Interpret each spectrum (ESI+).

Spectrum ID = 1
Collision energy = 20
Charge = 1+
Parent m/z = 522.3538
[104.1074,456] "C5H14NO+"
[184.0724,999] "C5H15NO4P+"
[184.0817,406]
[504.3550,56]
Interpretation: Level 3: LPC 18:1 | C26H52NO7P | [M+H]+. Eluted at 2.0 min.

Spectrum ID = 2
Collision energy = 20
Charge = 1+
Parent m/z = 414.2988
[107.0863,92] "C8H11+"
[109.1040,116]
[119.0873,69]
[133.1020,72] "C10H13+"
[135.0986,69]
[138.0584,187]
[139.0570,98]
[148.1129,152] "C10H14N+"
[194.1181,999] "C11H16NO2+"
[195.1278,231]
[301.2331,120]
[368.2918,397]
[369.3021,84]
[414.2982,164] "C26H40NO3+ precursor"
Interpretation: Composition C26H40NO3+; not identified further. Confidence 0.90. Eluted at 2.2 min.

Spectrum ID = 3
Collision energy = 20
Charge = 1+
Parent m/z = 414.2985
[138.0545,453] "C7H8NO2+"
[148.1115,146] "C10H14N+"
[189.1644,146] "C14H21+"
[194.1185,999] "C11H16NO2+"
[195.1206,159]
[215.1801,96] "C16H23+"
[220.1331,372] "C13H18NO2+"
[234.1483,201] "C14H20NO2+"
[258.1506,317]
[276.1517,139]
[368.2942,278] "C25H38NO+ (CH2O2 lost)"
[396.2772,149]
[396.2937,142]
[414.2999,297] "C26H40NO3+ precursor"
Interpretation: Composition C26H40NO3+; not identified further. Confidence 0.98. Eluted at 2.4 min.

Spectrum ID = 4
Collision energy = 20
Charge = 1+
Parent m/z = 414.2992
[119.0870,137]
[132.0760,296]
[138.0544,241] "C7H8NO2+"
[149.1165,150] "C7H17O3+"
[189.1582,393]
[194.1183,999] "C11H16NO2+"
[208.1671,109]
[215.1786,147] "C16H23+"
[220.1323,315] "C13H18NO2+"
[234.1483,108] "C14H20NO2+"
[368.2942,341] "C25H38NO+ (CH2O2 lost)"
[369.3150,168]
[396.2852,140]
[414.3000,234] "C26H40NO3+ precursor"
Interpretation: Composition C26H40NO3+; not identified further. Confidence 0.98. Eluted at 2.4 min.

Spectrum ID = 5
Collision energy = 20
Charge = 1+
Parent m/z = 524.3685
[104.1060,507]
[105.1095,84]
[125.0021,155]
[184.0736,999] "C5H15NO4P+"
[185.0780,77]
[506.3529,65]
[506.3755,64]
[507.3581,42]
[524.3763,523] "C26H55NO7P+ precursor"
Interpretation: Fragments are those of a lysophosphatidylcholine. Mass fits LPC 18:0, C26H54NO7P, as [M+H]+. Eluted at 2.4 min.

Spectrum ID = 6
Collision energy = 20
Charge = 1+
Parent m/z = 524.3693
[104.1088,806]
[125.0001,106] "C2H6O4P+"
[184.0737,999] "C5H15NO4P+"
[185.0731,45]
[506.3617,55] "C26H53NO6P+ (H2O lost)"
Interpretation: [M+H]+ of LPC 18:0, C26H54NO7P; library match, given at the level the spectrum supports. Eluted at 2.4 min.

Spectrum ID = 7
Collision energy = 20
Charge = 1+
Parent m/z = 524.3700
[104.1072,616] "C5H14NO+"
[126.0070,137]
[166.0687,45]
[184.0730,999] "C5H15NO4P+"
[184.0825,261]
[185.0791,106]
[244.0917,222]
[524.3747,229] "C26H55NO7P+ precursor"
Interpretation: lysophosphatidylcholine; LPC 18:0; C26H54NO7P; [M+H]+. Eluted at 2.5 min.

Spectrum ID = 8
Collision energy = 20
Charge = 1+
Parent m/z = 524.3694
[104.1086,323]
[125.0005,49] "C2H6O4P+"
[170.1131,41]
[184.0753,999] "C12H10NO+"
[185.0674,58]
[506.3610,63] "C26H53NO6P+ (H2O lost)"
[507.3642,128]
Interpretation: Composition C26H55NO7P+; not identified further. Confidence 1.00. Eluted at 2.5 min.

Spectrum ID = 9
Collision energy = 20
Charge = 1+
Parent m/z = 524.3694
[104.1093,466]
[105.1090,103]
[105.1147,60]
[184.0388,53]
[184.0720,999] "C9H12O4+•"
[341.2944,78]
[524.3676,518] "C26H55NO7P+ precursor"
Interpretation: Composition C26H55NO7P+; not identified further. Confidence 1.00. Eluted at 2.5 min.

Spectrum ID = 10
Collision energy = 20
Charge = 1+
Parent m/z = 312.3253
[102.0907,80] "C5H12NO+"
[103.0793,19]
[111.1219,27]
[116.1072,21] "C6H14NO+"
[123.0853,42]
[312.3240,999] "C20H42NO+ precursor"
Interpretation: Composition C20H42NO+; not identified further. Confidence 0.92. Eluted at 3.3 min.
Possible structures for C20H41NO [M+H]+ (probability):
Icosanamide, CCCCCCCCCCCCCCCCCCCC(N)=O (0.14)
N-pentadecylpentanamide, CCCCCCCCCCCCCCCNC(=O)CCCC (0.05)
4-hexadecylmorpholine, CCCCCCCCCCCCCCCCN1CCOCC1 (0.04)
N-butylhexadecanamide, CCCCCCCCCCCCCCCC(=O)NCCCC (0.04)
something else (0.73)

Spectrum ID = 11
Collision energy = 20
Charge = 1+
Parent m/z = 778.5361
[184.0736,999] "C5H15NO4P+"
[185.0775,52]
[778.5333,234] "C44H77NO8P+ precursor"
Interpretation: phosphatidylcholine; PC 36:6; C44H76NO8P; [M+H]+. Sum composition; the individual chains are not resolved. Eluted at 3.6 min.

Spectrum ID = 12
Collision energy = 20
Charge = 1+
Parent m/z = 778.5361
[184.0733,999] "C5H15NO4P+"
[185.0767,55]
[778.5355,216] "C44H77NO8P+ precursor"
Interpretation: C44H77NO8P+; most likely C44H76NO8P as [M+H]+. No structure assigned. Class: Glycerophospholipids. Confidence 0.96. Eluted at 3.6 min.

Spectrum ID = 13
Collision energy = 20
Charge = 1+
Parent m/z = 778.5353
[184.0733,999] "C5H15NO4P+"
[185.0766,60]
[778.5381,213] "C44H77NO8P+ precursor"
Interpretation: C44H77NO8P+; most likely C44H76NO8P as [M+H]+. No structure assigned. Class: Glycerophospholipids. Confidence 0.96. Eluted at 3.6 min.

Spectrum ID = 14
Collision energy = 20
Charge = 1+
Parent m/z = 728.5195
[104.1016,52]
[184.0734,999] "C5H15NO4P+"
[185.0824,41]
[598.4799,45]
[728.5093,91]
Interpretation: Fragments are those of a phosphatidylcholine. Mass fits PC 32:3, C40H74NO8P, as [M+H]+. Eluted at 3.6 min.

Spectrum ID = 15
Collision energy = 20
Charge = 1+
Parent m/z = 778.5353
[184.0733,999] "C5H15NO4P+"
[185.0770,58]
[778.5372,229] "C44H77NO8P+ precursor"
Interpretation: C44H77NO8P+; most likely C44H76NO8P as [M+H]+. No structure assigned. Confidence 0.96. Eluted at 3.6 min.

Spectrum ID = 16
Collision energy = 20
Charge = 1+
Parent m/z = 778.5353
[184.0735,999] "C5H15NO4P+"
[185.0765,69]
[778.5376,233] "C44H77NO8P+ precursor"
Interpretation: C44H77NO8P+; most likely C44H76NO8P as [M+H]+. No structure assigned. Confidence 0.96. Eluted at 3.7 min.

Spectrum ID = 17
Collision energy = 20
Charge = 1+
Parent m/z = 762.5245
[573.4860,999] "C37H65O4+"
[574.4918,388]
[575.5043,105] "C37H67O4+"
Interpretation: [M+NH4]+ of PG 34:3, C40H73O10P (rule-based lipid annotation). Eluted at 3.7 min.

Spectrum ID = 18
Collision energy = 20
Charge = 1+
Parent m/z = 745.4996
[109.0927,44]
[119.0860,60] "C9H11+"
[121.1052,152]
[133.0967,51]
[306.2653,42]
[313.2655,49]
[573.4864,999] "C37H65O4+"
[574.4851,327]
[574.5165,133]
[575.5002,84] "C37H67O4+"
Interpretation: C40H74O10P+; most likely C40H73O10P as [M+H]+. No structure assigned. Class: Glycerophospholipids. Confidence 0.92. Eluted at 3.7 min.

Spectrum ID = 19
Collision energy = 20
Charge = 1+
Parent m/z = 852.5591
[575.5033,999] "C37H67O4+"
[576.5068,438]
[577.5051,74]
Interpretation: PI 34:2, C43H79O13P, [M+NH4]+; phosphatidylinositol by its class-specific fragments. Sum composition; the individual chains are not resolved. Eluted at 3.7 min.

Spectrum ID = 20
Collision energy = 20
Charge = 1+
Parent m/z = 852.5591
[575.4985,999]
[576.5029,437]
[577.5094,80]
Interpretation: Lipid: PI 34:2 (C43H79O13P, [M+NH4]+). Eluted at 3.7 min.

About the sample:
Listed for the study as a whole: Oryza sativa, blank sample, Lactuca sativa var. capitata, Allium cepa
Instrument: Waters Xevo G2 Q-Tof
This injection: organism: Zingiber mioga; tissue: spike inflorescence
Title: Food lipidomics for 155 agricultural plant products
